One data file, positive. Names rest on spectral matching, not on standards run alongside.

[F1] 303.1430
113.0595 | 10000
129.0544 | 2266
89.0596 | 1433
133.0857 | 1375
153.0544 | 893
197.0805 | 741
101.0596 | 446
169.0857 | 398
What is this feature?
C14H23O7+; most likely C14H22O7 as [M+H]+. No structure assigned. Estimated probability 0.84. It comes off at 3.3 min.
Fragment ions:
  197.0805 C10H13O4+ loss of C4H10O3
  153.0544 C8H9O3+ loss of C6H14O4
  133.0857 C6H13O3+ loss of C8H10O4
  129.0544 C6H9O3+ loss of C8H14O4
  113.0595 C6H9O2+ loss of C8H14O5
  101.0596 C5H9O2+
  89.0596 C4H9O2+

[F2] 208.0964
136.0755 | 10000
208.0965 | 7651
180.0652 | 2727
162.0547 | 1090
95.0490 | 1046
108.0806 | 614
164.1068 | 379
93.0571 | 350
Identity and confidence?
C11H14NO3+; most likely C11H13NO3 as [M+H]+. No structure assigned. Estimated probability 0.73. It comes off at 3.2 min.
Ranked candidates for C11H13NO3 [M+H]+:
  ethyl 4-[formyl(methyl)amino]benzoate, CCOC(=O)c1ccc(N(C)C=O)cc1 0.29
  ethyl N-(4-formylphenyl)-N-methylcarbamate, CCOC(=O)N(C)c1ccc(C=O)cc1 0.04
  none of these 0.67
Fragment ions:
  208.0965 C11H14NO3+ precursor
  180.0652 C9H10NO3+ loss of C2H4
  162.0547 C9H8NO2+ loss of C2H6O
  136.0755 C8H10NO+ loss of C3H4O2
  108.0806 C7H10N+ loss of C4H4O3
  95.0490 C6H7O+ loss of C5H7NO2

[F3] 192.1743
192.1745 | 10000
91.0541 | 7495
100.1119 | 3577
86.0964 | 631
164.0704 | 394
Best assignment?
Ion formula C13H22N+; adduct and structure open. Likely class: Benzene and substituted derivatives. Estimated probability 1.00. It comes off at 2.9 min.
Fragment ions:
  192.1745 C13H22N+ precursor
  100.1119 C6H14N+ loss of C7H8
  91.0541 C7H7+ loss of C6H15N
  86.0964 C5H12N+ loss of C8H10

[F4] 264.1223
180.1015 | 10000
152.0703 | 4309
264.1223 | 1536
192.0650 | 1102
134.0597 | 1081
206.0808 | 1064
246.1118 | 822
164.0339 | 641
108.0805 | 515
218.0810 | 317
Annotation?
C14H18NO4+; most likely C14H17NO4 as [M+H]+. No structure assigned. Estimated probability 1.00. It comes off at 3.1 min.
Ranked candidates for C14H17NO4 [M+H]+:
  CCOC(=O)c1ccc(N(C)C(=O)CC(C)=O)cc1 (in silico) 0.13
  none of these 0.87
Fragment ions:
  264.1223 C14H18NO4+ precursor
  246.1118 C14H16NO3+ loss of H2O
  206.0808 C11H12NO3+ loss of C3H6O
  192.0650 C10H10NO3+ loss of C4H8O
  180.1015 C10H14NO2+ loss of C4H4O2
  164.0339 C8H6NO3+ loss of C6H12O
  152.0703 C8H10NO2+ loss of C6H8O2
  134.0597 C8H8NO+ loss of C6H10O3
  108.0805 C7H10N+ loss of C7H8O4

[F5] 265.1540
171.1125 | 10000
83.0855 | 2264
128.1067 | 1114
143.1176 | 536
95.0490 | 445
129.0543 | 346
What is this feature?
Ion formula C14H21N2O3+; adduct and structure open. Likely class: Benzene and substituted derivatives. Estimated probability 0.90. It comes off at 3.1 min.
Fragment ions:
  171.1125 C8H15N2O2+ loss of C6H6O
  143.1176 C7H15N2O+ loss of C7H6O2
  128.1067 C7H14NO+ loss of C7H7NO2
  95.0490 C6H7O+ loss of C8H14N2O2
  83.0855 C6H11+ loss of C8H10N2O3

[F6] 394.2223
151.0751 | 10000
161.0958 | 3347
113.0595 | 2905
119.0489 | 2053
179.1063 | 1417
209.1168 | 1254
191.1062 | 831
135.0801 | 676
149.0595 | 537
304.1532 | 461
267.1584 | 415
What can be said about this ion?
C21H32NO6+; most likely C21H28O6 as [M+NH4]+. No structure assigned. Estimated probability 0.91. It comes off at 3.5 min.
Fragment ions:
  304.1532 C17H22NO4+ loss of C4H10O2
  267.1584 C15H23O4+ loss of C6H9NO2
  209.1168 C12H17O3+ loss of C9H15NO3
  191.1062 C12H15O2+
  179.1063 C11H15O2+
  161.0958 C11H13O+
  151.0751 C9H11O2+
  149.0595 C9H9O2+
  135.0801 C9H11O+
  119.0489 C8H7O+
  113.0595 C6H9O2+

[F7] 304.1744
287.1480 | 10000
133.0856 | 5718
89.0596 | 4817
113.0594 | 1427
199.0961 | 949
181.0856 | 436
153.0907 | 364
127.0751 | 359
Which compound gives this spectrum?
C14H26NO6+; most likely C14H22O6 as [M+NH4]+. No structure assigned. Estimated probability 0.90. It comes off at 3.2 min.
Fragment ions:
  287.1480 C14H23O6+ loss of NH3
  199.0961 C10H15O4+ loss of C4H11NO2
  133.0856 C6H13O3+ loss of C8H13NO3
  113.0594 C6H9O2+ loss of C8H17NO4
  89.0596 C4H9O2+

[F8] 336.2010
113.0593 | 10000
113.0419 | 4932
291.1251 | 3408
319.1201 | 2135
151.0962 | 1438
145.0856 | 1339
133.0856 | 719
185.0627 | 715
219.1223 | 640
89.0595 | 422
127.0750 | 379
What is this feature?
C15H30NO7+; most likely C15H26O7 as [M+NH4]+. No structure assigned. Estimated probability 0.92. It comes off at 3.4 min.
Ranked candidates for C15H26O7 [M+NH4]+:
  C=C(C)C(=O)OCCOCCOCCOCCC(=O)OCC 0.23
  none of these 0.77
Fragment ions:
  219.1223 C10H19O5+ loss of C5H11NO2
  151.0962 C6H15O4+ loss of C9H15NO3
  145.0856 C7H13O3+ loss of C8H17NO4
  133.0856 C6H13O3+
  113.0593 C6H9O2+
  89.0595 C4H9O2+

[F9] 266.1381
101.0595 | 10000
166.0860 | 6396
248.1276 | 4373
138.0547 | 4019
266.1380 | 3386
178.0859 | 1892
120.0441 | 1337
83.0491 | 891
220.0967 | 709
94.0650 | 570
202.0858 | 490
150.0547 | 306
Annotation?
Ion formula C14H20NO4+; adduct and structure open. Likely class: Benzene and substituted derivatives. Estimated probability 1.00. It comes off at 3.7 min.
Fragment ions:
  266.1380 C14H20NO4+ precursor
  248.1276 C14H18NO3+ loss of H2O
  220.0967 C12H14NO3+ loss of C2H6O
  202.0858 C12H12NO2+ loss of C2H8O2
  178.0859 C10H12NO2+ loss of C4H8O2
  166.0860 C9H12NO2+ loss of C5H8O2
  138.0547 C7H8NO2+ loss of C7H12O2
  120.0441 C7H6NO+ loss of C7H14O3
  101.0595 C5H9O2+ loss of C9H11NO2
  94.0650 C6H8N+ loss of C8H12O4
  83.0491 C5H7O+ loss of C9H13NO3

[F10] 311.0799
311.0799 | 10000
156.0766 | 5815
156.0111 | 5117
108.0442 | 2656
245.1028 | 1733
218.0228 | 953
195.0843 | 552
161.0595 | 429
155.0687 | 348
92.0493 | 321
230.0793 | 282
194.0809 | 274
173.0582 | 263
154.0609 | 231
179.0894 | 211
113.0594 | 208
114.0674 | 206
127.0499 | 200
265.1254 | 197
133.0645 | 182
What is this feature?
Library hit: Sulfadimethoxine; C12H14N4O4S; [M+H]+; COc1cc(NS(=O)(=O)c2ccc(N)cc2)nc(OC)n1. It comes off at 2.9 min.
Fragment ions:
  311.0799 C12H15N4O4S+ precursor
  245.1028 C12H13N4O2+ loss of H2O2S
  218.0228 C6H8N3O4S+ loss of C6H7N
  156.0766 C6H10N3O2+ loss of C6H5NO2S
  156.0111 C6H6NO2S+ loss of C6H9N3O2
  154.0609 C6H8N3O2+ loss of C6H7NO2S
  127.0499 C5H7N2O2+ loss of C7H8N2O2S
  108.0442 C6H6NO+
  92.0493 C6H6N+

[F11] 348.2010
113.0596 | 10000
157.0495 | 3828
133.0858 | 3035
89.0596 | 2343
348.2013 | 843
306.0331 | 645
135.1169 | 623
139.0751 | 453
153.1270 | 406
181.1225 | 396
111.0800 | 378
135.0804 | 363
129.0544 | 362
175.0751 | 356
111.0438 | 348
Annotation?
C16H30NO7+; most likely C16H26O7 as [M+NH4]+. No structure assigned. Estimated probability 0.93. It comes off at 3.3 min.
Fragment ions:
  348.2013 C16H30NO7+ precursor
  157.0495 C7H9O4+ loss of C9H21NO3
  153.1270 C10H17O+ loss of C6H13NO6
  139.0751 C8H11O2+
  135.1169 C10H15+
  133.0858 C6H13O3+
  113.0596 C6H9O2+
  89.0596 C4H9O2+

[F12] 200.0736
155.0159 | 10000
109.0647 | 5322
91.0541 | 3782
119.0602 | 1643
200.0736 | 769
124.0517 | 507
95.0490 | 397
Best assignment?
Ion formula C9H14NO2S+; adduct and structure open. Estimated probability 1.00. It comes off at 3.3 min.
Fragment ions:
  200.0736 C9H14NO2S+ precursor
  155.0159 C7H7O2S+ loss of C2H7N
  109.0647 C7H9O+ loss of C2H5NOS
  91.0541 C7H7+ loss of C2H7NO2S

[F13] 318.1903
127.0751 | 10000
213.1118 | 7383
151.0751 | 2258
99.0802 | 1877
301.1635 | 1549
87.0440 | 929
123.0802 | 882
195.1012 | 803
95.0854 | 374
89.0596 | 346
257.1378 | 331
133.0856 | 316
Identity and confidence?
Ion formula C15H28NO6+; adduct and structure open. Estimated probability 0.95. It comes off at 3.5 min.
Fragment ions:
  301.1635 C15H25O6+ loss of NH3
  213.1118 C11H17O4+ loss of C4H11NO2
  151.0751 C9H11O2+ loss of C6H17NO4
  127.0751 C7H11O2+ loss of C8H17NO4
  123.0802 C8H11O+ loss of C7H17NO5
  99.0802 C6H11O+
  87.0440 C4H7O2+

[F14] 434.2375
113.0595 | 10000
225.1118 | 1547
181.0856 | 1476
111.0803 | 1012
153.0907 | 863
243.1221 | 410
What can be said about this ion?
C20H36NO9+; most likely C20H32O9 as [M+NH4]+. No structure assigned. Estimated probability 0.98. It comes off at 3.5 min.
Fragment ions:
  243.1221 C12H19O5+ loss of C8H17NO4
  225.1118 C12H17O4+
  181.0856 C10H13O3+
  153.0907 C9H13O2+
  113.0595 C6H9O2+
  111.0803 C7H11O+

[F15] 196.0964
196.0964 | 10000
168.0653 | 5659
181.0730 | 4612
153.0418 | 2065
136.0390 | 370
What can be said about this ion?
C10H14NO3+; most likely C10H13NO3 as [M+H]+. No structure assigned. Estimated probability 0.99. It comes off at 3.2 min.
Fragment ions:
  196.0964 C10H14NO3+ precursor
  181.0730 C9H11NO3+•
  168.0653 C8H10NO3+ loss of C2H4
  153.0418 C7H7NO3+•
  136.0390 C7H6NO2+ loss of C3H8O

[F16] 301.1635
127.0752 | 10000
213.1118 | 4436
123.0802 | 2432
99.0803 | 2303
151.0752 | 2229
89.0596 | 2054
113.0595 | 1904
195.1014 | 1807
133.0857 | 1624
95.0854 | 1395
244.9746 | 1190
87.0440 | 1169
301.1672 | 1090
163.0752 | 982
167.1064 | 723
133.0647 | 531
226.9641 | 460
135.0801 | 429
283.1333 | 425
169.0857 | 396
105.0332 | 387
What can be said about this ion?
Ion formula C15H25O6+; adduct and structure open. This ion alone may not settle the call. Estimated probability 0.92. It comes off at 3.5 min.
Fragment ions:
  301.1672 C15H25O6+ precursor
  213.1118 C11H17O4+ loss of C4H8O2
  195.1014 C11H15O3+ loss of C4H10O3
  167.1064 C10H15O2+ loss of C5H10O4
  163.0752 C10H11O2+ loss of C5H14O4
  151.0752 C9H11O2+ loss of C6H14O4
  135.0801 C9H11O+ loss of C6H14O5
  133.0857 C6H13O3+ loss of C9H12O3
  133.0647 C9H9O+ loss of C6H16O5
  127.0752 C7H11O2+ loss of C8H14O4
  123.0802 C8H11O+ loss of C7H14O5
  113.0595 C6H9O2+ loss of C9H16O4
  99.0803 C6H11O+
  95.0854 C7H11+
  89.0596 C4H9O2+
  87.0440 C4H7O2+

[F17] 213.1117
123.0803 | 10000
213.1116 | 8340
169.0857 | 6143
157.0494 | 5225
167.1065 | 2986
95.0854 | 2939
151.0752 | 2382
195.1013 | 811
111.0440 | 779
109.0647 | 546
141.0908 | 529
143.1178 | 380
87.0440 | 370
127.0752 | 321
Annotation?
Ion formula C11H17O4+; adduct and structure open. Estimated probability 1.00. It comes off at 3.6 min.
Fragment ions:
  213.1116 C11H17O4+ precursor
  195.1013 C11H15O3+ loss of H2O
  169.0857 C9H13O3+ loss of C2H4O
  167.1065 C10H15O2+ loss of CH2O2
  157.0494 C7H9O4+ loss of C4H8
  151.0752 C9H11O2+ loss of C2H6O2
  141.0908 C8H13O2+ loss of C3H4O2
  123.0803 C8H11O+ loss of C3H6O3
  111.0440 C6H7O2+ loss of C5H10O2
  109.0647 C7H9O+ loss of C4H8O3
  95.0854 C7H11+ loss of C4H6O4

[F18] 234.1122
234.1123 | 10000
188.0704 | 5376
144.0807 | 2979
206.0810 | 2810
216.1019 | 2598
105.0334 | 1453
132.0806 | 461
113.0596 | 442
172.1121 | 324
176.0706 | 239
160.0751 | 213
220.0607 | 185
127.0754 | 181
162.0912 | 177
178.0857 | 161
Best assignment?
C13H16NO3+; most likely C13H15NO3 as [M+H]+. No structure assigned. Estimated probability 0.96. It comes off at 3.3 min.
Fragment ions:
  234.1123 C13H16NO3+ precursor
  216.1019 C13H14NO2+ loss of H2O
  206.0810 C11H12NO3+ loss of C2H4
  188.0704 C11H10NO2+ loss of C2H6O
  176.0706 C10H10NO2+ loss of C3H6O
  172.1121 C12H14N+ loss of CH2O3
  144.0807 C10H10N+ loss of C3H6O3
  132.0806 C9H10N+ loss of C4H6O3
  113.0596 C6H9O2+ loss of C7H7NO
  105.0334 C7H5O+ loss of C6H11NO2

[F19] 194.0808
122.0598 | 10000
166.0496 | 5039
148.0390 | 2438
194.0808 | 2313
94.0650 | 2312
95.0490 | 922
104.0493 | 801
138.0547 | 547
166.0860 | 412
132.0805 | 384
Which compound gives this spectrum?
Ion formula C10H12NO3+; adduct and structure open. Likely class: Benzene and substituted derivatives. Estimated probability 1.00. It comes off at 3.2 min.
Fragment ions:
  194.0808 C10H12NO3+ precursor
  166.0860 C9H12NO2+ loss of CO
  166.0496 C8H8NO3+ loss of C2H4
  148.0390 C8H6NO2+ loss of C2H6O
  138.0547 C7H8NO2+ loss of C3H4O
  122.0598 C7H8NO+ loss of C3H4O2
  104.0493 C7H6N+ loss of C3H6O3
  95.0490 C6H7O+ loss of C4H5NO2
  94.0650 C6H8N+ loss of C4H4O3

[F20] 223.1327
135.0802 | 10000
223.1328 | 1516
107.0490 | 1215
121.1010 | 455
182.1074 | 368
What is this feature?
Ion formula C13H19O3+; adduct and structure open. Estimated probability 1.00. It comes off at 3.7 min.
Fragment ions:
  223.1328 C13H19O3+ precursor
  135.0802 C9H11O+ loss of C4H8O2
  121.1010 C9H13+ loss of C4H6O3
  107.0490 C7H7O+ loss of C6H12O2

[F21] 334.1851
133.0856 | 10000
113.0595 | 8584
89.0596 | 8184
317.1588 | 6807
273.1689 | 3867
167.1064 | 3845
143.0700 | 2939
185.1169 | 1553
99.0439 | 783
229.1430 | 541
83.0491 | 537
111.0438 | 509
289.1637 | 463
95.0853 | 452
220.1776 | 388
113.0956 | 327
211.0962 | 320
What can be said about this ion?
Ion formula C15H28NO7+; adduct and structure open. Estimated probability 0.93. It comes off at 3.2 min.
Fragment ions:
  317.1588 C15H25O7+ loss of NH3
  289.1637 C14H25O6+ loss of CH3NO
  273.1689 C14H25O5+ loss of CH3NO2
  229.1430 C12H21O4+ loss of C3H7NO3
  185.1169 C10H17O3+ loss of C5H11NO4
  167.1064 C10H15O2+ loss of C5H13NO5
  143.0700 C7H11O3+ loss of C8H17NO4
  133.0856 C6H13O3+
  113.0595 C6H9O2+
  111.0438 C6H7O2+
  99.0439 C5H7O2+
  95.0853 C7H11+
  89.0596 C4H9O2+
  83.0491 C5H7O+

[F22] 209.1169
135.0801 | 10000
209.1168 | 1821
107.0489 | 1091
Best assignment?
Ion formula C12H17O3+; adduct and structure open. Estimated probability 0.99. It comes off at 2.9 min.
Fragment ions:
  209.1168 C12H17O3+ precursor
  135.0801 C9H11O+ loss of C3H6O2
  107.0489 C7H7O+ loss of C5H10O2

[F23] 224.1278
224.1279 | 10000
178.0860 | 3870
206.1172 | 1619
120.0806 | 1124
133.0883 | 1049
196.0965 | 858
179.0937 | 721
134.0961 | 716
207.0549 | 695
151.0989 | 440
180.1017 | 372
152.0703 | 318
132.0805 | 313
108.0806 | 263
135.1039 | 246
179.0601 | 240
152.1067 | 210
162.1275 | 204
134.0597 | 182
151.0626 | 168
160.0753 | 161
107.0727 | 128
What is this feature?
Ion formula C12H18NO3+; adduct and structure open. Estimated probability 1.00. It comes off at 3.3 min.
Fragment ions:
  224.1279 C12H18NO3+ precursor
  206.1172 C12H16NO2+ loss of H2O
  196.0965 C10H14NO3+ loss of C2H4
  180.1017 C10H14NO2+ loss of C2H4O
  179.0937 C10H13NO2+•
  178.0860 C10H12NO2+ loss of C2H6O
  162.1275 C11H16N+ loss of CH2O3
  160.0753 C10H10NO+ loss of C2H8O2
  152.1067 C9H14NO+ loss of C3H4O2
  152.0703 C8H10NO2+ loss of C4H8O
  151.0989 C9H13NO+•
  134.0961 C9H12N+ loss of C3H6O3
  134.0597 C8H8NO+ loss of C4H10O2
  132.0805 C9H10N+ loss of C3H8O3
  120.0806 C8H10N+ loss of C4H8O3
  108.0806 C7H10N+ loss of C5H8O3

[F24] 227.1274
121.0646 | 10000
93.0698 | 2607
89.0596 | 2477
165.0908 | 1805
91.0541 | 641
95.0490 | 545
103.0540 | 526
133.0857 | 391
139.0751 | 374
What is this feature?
Best ion formula, uncertain: C12H19O4+. Estimated probability 0.82. It comes off at 2.8 min.
Fragment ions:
  165.0908 C10H13O2+ loss of C2H6O2
  121.0646 C8H9O+ loss of C4H10O3
  103.0540 C8H7+ loss of C4H12O4
  95.0490 C6H7O+ loss of C6H12O3
  93.0698 C7H9+ loss of C5H10O4
  91.0541 C7H7+ loss of C5H12O4
  89.0596 C4H9O2+ loss of C8H10O2

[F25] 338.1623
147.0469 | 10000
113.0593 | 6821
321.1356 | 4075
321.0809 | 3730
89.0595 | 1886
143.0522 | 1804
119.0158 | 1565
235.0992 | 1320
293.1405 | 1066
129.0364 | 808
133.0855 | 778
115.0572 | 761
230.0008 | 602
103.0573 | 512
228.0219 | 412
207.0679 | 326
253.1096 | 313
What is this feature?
Ion formula C14H28NO6S+; adduct and structure open. Estimated probability 0.92. It comes off at 3.6 min.
Fragment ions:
  321.1356 C14H25O6S+ loss of NH3
  293.1405 C13H25O5S+ loss of CH3NO
  235.0992 C10H19O4S+ loss of C4H9NO2
  147.0469 C6H11O2S+ loss of C8H17NO4
  143.0522 C7H11OS+ loss of C7H17NO5
  133.0855 C6H13O3+
  129.0364 C6H9OS+
  119.0158 C4H7O2S+
  115.0572 C6H11S+
  113.0593 C6H9O2+
  103.0573 C5H11S+
  89.0595 C4H9O2+

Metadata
Source: Homo sapiens
Instrument: Q Exactive
Clinical group: no disease reported
Method: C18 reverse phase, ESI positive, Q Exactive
Material: tooth powder
Extract: methanol-water (1:1)
Title: phase2 1000 teeth
Keywords: Teeth, Stains
Repository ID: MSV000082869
